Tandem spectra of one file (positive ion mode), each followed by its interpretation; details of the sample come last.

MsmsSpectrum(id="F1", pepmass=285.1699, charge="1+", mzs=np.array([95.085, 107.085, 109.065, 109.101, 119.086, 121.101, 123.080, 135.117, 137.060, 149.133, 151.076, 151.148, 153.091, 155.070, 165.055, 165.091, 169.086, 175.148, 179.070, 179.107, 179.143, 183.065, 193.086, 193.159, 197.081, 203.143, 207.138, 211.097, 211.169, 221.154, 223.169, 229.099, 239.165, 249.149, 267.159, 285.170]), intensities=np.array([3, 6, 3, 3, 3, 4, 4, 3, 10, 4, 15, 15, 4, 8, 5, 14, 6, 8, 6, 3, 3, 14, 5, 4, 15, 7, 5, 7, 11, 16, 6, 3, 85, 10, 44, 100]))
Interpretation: Likely formula C15H24O5 ([M+H]+, ion C15H25O5+). It comes off at 168 s.

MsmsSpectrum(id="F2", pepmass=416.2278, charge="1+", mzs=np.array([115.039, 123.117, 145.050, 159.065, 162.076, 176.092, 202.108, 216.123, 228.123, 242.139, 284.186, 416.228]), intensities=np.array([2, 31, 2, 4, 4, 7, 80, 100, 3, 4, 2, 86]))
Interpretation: Tentative composition C20H34NO8+. It comes off at 169 s.

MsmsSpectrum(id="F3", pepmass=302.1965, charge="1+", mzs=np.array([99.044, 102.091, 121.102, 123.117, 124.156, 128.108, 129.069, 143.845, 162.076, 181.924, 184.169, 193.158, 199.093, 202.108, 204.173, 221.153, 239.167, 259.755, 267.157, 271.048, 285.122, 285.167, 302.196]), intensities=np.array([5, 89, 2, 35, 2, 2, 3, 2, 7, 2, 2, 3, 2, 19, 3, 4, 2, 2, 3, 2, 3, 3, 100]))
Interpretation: Likely formula C15H27NO5 ([M+H]+, ion C15H28NO5+). It comes off at 172 s.
Ranked candidates for C15H27NO5 [M+H]+: CC1(C)CC(O)CC(C)(C)N1CCOC(=O)CCC(=O)O 0.30; CC1(C)CC(OC(=O)CCC(=O)O)CC(C)(C)N1CCO 0.30; none of these 0.40

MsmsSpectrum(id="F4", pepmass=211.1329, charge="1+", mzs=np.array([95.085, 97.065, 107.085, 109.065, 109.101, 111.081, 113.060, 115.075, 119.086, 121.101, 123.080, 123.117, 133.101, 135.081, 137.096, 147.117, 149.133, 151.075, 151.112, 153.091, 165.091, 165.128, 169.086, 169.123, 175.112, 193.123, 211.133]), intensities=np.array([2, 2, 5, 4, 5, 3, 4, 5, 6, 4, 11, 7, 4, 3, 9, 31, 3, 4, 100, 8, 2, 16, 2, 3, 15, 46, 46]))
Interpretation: Likely formula C12H18O3 ([M+H]+, ion C12H19O3+). It comes off at 203 s.

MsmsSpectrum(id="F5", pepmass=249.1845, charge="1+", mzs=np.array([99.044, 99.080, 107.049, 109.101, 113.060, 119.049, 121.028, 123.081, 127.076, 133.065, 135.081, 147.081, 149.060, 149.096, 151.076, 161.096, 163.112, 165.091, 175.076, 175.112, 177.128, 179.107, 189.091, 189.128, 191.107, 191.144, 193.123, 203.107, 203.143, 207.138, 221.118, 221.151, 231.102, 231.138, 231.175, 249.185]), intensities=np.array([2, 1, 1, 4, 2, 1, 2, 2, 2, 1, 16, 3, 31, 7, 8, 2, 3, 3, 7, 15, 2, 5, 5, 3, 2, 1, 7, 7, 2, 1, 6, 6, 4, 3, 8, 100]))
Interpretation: Composition C16H25O2+; not identified further. It comes off at 216 s.

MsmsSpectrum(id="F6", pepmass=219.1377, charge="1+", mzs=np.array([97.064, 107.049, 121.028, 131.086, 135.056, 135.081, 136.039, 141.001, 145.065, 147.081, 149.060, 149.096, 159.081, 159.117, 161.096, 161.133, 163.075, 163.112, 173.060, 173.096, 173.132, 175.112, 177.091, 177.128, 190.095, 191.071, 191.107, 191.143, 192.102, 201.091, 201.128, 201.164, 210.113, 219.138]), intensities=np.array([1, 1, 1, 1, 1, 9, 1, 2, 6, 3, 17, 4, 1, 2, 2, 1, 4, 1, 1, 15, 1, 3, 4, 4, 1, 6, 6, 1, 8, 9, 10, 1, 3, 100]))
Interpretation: Composition C14H19O2+; not identified further. It comes off at 225 s.

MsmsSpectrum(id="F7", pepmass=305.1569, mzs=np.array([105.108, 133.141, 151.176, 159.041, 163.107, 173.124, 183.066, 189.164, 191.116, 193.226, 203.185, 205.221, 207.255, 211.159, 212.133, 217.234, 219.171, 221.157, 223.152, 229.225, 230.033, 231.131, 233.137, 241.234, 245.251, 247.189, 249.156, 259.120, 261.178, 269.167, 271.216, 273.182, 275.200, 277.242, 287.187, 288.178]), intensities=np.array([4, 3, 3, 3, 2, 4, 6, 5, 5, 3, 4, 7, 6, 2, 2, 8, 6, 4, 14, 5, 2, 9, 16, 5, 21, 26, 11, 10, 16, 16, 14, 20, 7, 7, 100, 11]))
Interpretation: No confident match or formula. It comes off at 228 s.

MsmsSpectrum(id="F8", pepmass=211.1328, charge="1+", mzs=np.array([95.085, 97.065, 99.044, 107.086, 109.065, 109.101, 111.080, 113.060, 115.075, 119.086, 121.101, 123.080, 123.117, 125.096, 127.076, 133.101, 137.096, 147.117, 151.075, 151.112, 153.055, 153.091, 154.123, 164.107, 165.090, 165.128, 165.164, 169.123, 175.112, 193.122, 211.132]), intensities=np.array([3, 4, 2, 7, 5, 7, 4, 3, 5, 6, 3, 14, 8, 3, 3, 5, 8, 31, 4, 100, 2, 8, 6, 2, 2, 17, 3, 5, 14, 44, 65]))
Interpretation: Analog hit: Methyl jasmonate | CCC=CCC1C(=O)CCC1CC(=O)OC | [M+H]+ | delta -14.0157 | -CH2. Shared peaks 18, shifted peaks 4. Ion C12H19O3+, neutral C12H18O3. The formula is firmer than the structure. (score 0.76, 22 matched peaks). It comes off at 269 s.

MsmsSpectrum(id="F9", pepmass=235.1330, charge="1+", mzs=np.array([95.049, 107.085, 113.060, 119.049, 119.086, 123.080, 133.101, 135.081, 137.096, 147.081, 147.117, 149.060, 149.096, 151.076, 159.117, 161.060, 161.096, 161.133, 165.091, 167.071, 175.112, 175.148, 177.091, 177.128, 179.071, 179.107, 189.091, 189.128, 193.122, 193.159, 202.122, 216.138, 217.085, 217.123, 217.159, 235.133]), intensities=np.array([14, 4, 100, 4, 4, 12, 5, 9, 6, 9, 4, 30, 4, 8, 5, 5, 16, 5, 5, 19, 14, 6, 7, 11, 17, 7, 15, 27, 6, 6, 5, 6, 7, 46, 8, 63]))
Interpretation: Composition C14H19O3+; not identified further. It comes off at 318 s.

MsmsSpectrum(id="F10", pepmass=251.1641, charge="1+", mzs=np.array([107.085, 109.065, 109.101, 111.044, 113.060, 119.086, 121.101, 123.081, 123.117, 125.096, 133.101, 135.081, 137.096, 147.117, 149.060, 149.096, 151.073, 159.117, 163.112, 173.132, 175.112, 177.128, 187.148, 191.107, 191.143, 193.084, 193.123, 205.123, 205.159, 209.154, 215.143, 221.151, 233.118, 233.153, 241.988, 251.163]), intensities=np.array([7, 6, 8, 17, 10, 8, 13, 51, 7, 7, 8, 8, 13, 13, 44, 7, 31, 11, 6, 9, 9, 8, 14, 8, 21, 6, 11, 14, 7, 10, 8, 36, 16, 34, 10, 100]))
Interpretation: Likely formula C15H22O3 ([M+H]+, ion C15H23O3+). It comes off at 332 s.

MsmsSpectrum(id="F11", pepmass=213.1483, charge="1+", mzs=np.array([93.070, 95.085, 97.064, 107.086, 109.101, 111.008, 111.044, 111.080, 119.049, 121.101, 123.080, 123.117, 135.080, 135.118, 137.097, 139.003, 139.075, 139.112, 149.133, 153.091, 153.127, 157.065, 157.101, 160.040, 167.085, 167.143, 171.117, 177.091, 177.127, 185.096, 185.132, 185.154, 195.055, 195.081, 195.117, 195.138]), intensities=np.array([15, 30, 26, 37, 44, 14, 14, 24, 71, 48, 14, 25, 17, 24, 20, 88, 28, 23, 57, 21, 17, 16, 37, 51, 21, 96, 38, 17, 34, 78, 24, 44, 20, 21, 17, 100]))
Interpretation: Likely formula C12H20O3 ([M+H]+, ion C12H21O3+). It comes off at 346 s.

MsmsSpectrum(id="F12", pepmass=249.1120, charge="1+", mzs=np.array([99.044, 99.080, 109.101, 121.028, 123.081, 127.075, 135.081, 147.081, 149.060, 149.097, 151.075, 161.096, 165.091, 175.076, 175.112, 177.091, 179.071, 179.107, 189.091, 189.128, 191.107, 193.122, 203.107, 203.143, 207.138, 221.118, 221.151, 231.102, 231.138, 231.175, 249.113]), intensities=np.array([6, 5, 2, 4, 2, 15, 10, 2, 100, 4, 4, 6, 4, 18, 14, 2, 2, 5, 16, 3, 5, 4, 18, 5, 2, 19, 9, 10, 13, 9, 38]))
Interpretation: Composition C14H17O4+; not identified further. It comes off at 373 s.

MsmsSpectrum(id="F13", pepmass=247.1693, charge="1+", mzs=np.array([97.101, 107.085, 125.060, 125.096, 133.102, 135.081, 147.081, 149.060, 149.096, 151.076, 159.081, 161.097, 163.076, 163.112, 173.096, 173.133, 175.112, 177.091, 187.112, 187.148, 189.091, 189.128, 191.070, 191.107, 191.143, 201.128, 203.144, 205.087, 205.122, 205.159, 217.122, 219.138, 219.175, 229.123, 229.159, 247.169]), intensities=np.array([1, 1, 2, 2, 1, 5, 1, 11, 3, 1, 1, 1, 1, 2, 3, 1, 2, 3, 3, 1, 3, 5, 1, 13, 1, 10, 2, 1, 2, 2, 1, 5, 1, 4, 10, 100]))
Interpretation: Composition C16H23O2+; not identified further. It comes off at 378 s.

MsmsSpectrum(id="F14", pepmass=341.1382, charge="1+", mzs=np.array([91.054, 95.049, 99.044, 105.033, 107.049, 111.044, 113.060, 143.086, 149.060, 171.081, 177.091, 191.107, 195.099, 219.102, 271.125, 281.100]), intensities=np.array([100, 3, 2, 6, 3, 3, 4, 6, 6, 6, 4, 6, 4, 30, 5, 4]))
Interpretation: Composition C20H21O5+; not identified further. It comes off at 384 s.

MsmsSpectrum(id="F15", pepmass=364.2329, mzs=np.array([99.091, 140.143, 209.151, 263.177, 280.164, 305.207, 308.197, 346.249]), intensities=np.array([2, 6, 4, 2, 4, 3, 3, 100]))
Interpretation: No annotation. It comes off at 403 s.

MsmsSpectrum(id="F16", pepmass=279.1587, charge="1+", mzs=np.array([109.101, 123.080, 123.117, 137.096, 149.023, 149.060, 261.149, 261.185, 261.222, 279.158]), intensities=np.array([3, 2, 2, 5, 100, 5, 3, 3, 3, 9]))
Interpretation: Likely formula C16H22O4 ([M+H]+, ion C16H23O4+). Class: Benzene and substituted derivatives. It comes off at 407 s.
Ranked candidates for C16H22O4 [M+H]+: Dibutyl phthalate, CCCCOC(=O)c1ccccc1C(=O)OCCCC 0.30; Diisobutyl phthalate, CC(C)COC(=O)c1ccccc1C(=O)OCC(C)C 0.07; MEHP, CCCCC(CC)COC(=O)c1ccccc1C(=O)O 0.06; Octyl hydrogen phthalate, CCCCCCCCOC(=O)c1ccccc1C(=O)O 0.05; none of these 0.52

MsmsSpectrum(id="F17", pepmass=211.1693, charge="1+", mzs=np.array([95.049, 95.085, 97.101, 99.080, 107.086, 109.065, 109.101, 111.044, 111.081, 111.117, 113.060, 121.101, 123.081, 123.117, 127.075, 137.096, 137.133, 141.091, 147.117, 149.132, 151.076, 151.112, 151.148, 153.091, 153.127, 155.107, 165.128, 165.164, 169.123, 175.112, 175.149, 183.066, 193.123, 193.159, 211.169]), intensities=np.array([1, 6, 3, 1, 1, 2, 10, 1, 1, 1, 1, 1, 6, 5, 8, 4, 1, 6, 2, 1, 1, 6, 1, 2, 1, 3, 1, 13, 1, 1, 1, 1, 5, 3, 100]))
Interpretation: Likely formula C13H22O2 ([M+H]+, ion C13H23O2+). It comes off at 408 s.
Ranked candidates for C13H22O2 [M+H]+: 2-heptyl-3,4-dimethyl-2H-furan-5-one, CCCCCCCC1OC(=O)C(C)=C1C 0.17; 5-methyl-3-(5-methylheptyl)furan-2(5H)-one, CCC(C)CCCCC1=CC(C)OC1=O 0.04; 3-nonylideneoxolan-2-one, CCCCCCCCC=C1CCOC1=O 0.03; none of these 0.76

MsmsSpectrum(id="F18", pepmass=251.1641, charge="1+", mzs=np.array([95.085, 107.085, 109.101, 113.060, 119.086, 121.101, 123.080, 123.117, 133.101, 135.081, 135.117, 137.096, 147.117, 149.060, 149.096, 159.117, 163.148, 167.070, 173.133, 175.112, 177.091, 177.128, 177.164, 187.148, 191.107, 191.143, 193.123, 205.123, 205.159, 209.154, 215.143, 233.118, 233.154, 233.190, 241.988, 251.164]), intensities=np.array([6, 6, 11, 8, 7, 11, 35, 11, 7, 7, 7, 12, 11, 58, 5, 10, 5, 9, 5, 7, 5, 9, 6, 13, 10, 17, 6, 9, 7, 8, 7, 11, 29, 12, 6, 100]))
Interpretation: Composition C15H23O3+; not identified further. It comes off at 426 s.

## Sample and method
Organism or sample type: Homo sapiens
Mass spectrometer: LTQ Orbitrap Velos
Study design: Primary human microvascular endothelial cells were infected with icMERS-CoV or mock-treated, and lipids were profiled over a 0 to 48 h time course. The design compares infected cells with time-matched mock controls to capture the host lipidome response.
Method: lipidomics, positive mode, HSS T3 column, LTQ Orbitrap Velos
Material: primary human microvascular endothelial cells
Treatment: mock infection
Extract: MPLEx chloroform phase (lipids)
Time: 24 h
Project: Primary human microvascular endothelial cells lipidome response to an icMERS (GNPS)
